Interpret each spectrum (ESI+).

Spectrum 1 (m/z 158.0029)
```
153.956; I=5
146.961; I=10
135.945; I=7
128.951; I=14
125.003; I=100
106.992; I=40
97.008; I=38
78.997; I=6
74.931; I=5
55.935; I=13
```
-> No confident match or formula. It comes off at 2.1 min.

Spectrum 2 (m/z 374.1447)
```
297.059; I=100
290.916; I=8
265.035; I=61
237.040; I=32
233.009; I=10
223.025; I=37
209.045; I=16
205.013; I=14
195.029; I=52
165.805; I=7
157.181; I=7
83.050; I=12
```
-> Not annotated. It comes off at 2.1 min.

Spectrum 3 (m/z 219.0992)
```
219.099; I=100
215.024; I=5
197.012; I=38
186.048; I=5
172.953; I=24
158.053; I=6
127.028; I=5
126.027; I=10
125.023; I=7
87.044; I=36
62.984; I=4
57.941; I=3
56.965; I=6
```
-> No annotation. It comes off at 2.2 min.

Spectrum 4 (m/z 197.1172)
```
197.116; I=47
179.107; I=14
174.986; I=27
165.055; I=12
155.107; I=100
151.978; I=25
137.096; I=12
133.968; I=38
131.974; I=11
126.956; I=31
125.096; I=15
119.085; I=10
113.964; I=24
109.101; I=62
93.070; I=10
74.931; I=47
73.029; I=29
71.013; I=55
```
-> Composition C11H17O3+; not identified further. It comes off at 2.3 min.

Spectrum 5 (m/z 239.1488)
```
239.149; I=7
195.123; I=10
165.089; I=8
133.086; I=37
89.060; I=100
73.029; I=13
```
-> Composition C10H23O6+; not identified further. Class: Organooxygen compounds. Possibly formed in the source. It comes off at 2.4 min.

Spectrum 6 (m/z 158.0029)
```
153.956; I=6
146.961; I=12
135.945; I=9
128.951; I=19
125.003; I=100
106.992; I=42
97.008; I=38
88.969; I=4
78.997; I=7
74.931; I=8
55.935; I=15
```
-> Unknown. It comes off at 2.7 min.

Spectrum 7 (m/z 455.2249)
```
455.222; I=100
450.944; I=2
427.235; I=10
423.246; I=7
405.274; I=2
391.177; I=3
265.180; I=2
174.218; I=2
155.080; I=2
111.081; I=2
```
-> No confident match or formula. It comes off at 2.7 min.

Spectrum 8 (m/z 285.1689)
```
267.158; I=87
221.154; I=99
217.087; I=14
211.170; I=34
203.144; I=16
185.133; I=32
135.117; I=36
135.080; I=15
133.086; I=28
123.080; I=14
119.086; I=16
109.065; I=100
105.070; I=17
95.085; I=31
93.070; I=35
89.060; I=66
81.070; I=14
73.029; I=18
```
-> Fragment formulas: 267.158 C15H23O4+, 221.154 C14H21O2+, 109.065 C7H9O+. Composition C15H25O5+; not identified further. It comes off at 2.7 min.

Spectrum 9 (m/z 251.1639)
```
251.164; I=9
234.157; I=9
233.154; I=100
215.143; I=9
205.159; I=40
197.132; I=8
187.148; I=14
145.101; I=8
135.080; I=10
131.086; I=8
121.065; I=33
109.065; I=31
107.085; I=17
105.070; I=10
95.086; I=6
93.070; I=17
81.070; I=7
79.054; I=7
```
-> C15H23O3+; most likely C15H22O3 as [M+H]+. No structure assigned. It comes off at 2.7 min.

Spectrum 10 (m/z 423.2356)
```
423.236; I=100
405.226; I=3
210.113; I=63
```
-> Unassigned. It comes off at 2.9 min.

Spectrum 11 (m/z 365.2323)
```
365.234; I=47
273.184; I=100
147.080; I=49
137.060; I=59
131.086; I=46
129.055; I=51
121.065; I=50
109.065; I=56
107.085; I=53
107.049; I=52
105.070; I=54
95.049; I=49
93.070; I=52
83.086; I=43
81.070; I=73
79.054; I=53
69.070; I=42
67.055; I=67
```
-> Composition C21H33O5+; not identified further. It comes off at 3.0 min.

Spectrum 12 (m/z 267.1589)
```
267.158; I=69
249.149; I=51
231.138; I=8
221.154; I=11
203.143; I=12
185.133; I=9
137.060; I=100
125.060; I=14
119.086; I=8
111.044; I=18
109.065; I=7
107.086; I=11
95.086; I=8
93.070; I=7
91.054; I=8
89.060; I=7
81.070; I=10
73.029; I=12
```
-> Peaks explained: 249.149 C15H21O3+, 137.060 C8H9O2+. Composition C15H23O4+; not identified further. It comes off at 3.0 min.

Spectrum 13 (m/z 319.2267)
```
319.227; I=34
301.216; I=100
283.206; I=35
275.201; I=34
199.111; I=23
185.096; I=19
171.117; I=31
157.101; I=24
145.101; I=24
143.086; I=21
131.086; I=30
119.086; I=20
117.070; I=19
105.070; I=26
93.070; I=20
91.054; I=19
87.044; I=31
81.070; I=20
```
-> Composition C20H31O3+; not identified further. It comes off at 3.0 min.

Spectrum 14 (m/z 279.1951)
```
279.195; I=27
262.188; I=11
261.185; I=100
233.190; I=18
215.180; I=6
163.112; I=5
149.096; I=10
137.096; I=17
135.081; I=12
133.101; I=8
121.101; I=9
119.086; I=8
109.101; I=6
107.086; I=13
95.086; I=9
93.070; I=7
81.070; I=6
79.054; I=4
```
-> Fragments: 261.185 C17H25O2+, 233.190 C16H25O+, 149.096 C10H13O+, 137.096 C9H13O+, 135.081 C9H11O+, 107.086 C8H11+. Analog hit: FA 18:2;O3 | [M+H-2H2O]+ | delta -14.0157 | -CH2. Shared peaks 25, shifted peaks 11. Ion formula C17H27O3+. The formula is firmer than the structure. It comes off at 3.1 min.

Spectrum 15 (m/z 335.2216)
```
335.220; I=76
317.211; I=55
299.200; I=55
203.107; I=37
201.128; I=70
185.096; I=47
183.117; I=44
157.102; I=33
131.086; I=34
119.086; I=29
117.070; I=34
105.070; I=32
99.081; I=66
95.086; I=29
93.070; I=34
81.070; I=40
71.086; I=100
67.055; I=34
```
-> Main product ions: 201.128 C14H17O+, 71.086 C5H11+. Composition C20H31O4+; not identified further. It comes off at 3.1 min.
Possible structures for C20H32O5 [M+H-H2O]+ (probability): 13,14-dihydro-15-keto Prostaglandin E2, CCCCCC(=O)CCC1C(O)CC(=O)C1CC=CCCCC(=O)O, p=0.11 | CCCCCC(=O)C=CC1CC(O)C(=O)C1CCCCCCC(=O)O, p=0.03 | something else, p=0.86

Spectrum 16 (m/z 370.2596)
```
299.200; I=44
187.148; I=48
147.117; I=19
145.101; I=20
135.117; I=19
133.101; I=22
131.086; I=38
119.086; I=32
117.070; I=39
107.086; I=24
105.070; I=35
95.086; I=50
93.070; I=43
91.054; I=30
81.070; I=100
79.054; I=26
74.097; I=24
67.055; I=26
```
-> Assigned ions: 187.148 C14H19+, 95.086 C7H11+, 81.070 C6H9+. Composition C20H36NO5+; not identified further. It comes off at 3.1 min.

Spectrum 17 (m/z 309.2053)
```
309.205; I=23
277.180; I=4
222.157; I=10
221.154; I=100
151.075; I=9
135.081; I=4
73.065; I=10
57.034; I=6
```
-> Assigned ions: 221.154 C14H21O2+, 73.065 C4H9O+. Tentative composition C18H29O4+. It comes off at 3.3 min.

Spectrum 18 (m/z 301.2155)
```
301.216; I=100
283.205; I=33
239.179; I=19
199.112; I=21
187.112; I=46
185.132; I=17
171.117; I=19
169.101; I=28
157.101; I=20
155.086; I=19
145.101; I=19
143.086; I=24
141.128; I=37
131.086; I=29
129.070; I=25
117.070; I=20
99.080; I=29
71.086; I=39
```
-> Composition C20H29O2+; not identified further. It comes off at 3.3 min.

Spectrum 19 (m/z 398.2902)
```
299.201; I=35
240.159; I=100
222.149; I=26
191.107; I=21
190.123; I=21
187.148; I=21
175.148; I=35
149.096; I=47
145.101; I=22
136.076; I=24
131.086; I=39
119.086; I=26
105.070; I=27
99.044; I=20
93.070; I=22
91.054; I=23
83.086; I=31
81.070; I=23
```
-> C22H40NO5+; most likely C22H39NO5 as [M+H]+. No structure assigned. It comes off at 3.3 min.

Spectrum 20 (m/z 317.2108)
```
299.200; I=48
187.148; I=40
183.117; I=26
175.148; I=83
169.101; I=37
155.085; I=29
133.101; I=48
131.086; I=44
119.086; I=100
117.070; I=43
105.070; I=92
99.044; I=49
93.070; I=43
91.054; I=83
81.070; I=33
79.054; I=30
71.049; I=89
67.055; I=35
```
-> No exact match. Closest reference: FA 20:4;O ([M+H-H2O]+ 303.2319), shifted by +13.9793 (+O -H2). (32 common, 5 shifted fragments) That gives C20H29O3+. Most simply CH2 oxidized to a carbonyl, position undetermined. The formula is firmer than the structure. It comes off at 3.3 min.

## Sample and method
Source given for the study: environmental samples
MS platform: Q Exactive
Preparation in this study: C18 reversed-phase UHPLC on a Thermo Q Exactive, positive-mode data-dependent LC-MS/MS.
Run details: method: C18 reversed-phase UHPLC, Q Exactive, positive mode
Dataset: EMP 500 Metabolomics
